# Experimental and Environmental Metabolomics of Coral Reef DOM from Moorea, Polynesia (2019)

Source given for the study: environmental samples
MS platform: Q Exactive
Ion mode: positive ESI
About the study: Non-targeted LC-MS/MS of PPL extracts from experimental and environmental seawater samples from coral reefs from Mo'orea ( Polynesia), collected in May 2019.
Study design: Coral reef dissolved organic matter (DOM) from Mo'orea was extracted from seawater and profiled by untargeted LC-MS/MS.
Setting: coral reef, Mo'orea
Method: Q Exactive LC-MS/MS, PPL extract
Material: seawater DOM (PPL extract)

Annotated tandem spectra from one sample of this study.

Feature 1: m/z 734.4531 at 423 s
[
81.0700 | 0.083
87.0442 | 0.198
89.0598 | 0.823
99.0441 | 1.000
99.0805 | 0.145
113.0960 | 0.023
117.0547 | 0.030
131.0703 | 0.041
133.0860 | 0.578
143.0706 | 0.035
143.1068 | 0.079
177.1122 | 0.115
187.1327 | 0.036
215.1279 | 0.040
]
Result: Likely formula C33H64O16 ([M+NH4]+, ion C33H68NO16+).

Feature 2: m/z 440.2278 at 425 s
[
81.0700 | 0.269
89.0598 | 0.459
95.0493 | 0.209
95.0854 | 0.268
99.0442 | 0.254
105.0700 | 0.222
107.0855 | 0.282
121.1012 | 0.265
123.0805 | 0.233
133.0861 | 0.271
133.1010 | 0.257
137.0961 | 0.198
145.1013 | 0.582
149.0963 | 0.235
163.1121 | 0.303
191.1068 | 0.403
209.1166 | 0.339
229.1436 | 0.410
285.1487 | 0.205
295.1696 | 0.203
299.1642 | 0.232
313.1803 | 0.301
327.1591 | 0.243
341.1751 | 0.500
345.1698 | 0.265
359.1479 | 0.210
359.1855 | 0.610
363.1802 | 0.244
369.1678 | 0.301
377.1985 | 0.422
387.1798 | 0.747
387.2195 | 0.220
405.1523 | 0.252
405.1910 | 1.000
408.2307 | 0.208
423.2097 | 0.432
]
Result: Likely formula C22H30O8 ([M+NH4]+, ion C22H34NO8+).

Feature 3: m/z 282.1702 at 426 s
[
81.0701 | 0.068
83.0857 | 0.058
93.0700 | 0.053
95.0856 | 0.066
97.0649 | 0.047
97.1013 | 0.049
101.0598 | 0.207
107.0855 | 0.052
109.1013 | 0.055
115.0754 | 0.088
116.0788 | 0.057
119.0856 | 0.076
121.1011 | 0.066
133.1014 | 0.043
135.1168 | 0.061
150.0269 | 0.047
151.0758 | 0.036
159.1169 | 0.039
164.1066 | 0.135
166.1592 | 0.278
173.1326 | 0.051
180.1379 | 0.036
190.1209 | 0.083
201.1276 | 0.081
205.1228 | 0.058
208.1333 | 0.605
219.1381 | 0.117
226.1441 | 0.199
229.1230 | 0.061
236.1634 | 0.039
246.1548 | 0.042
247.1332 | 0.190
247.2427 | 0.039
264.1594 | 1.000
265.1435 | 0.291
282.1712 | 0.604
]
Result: The ion is C15H24NO4+.
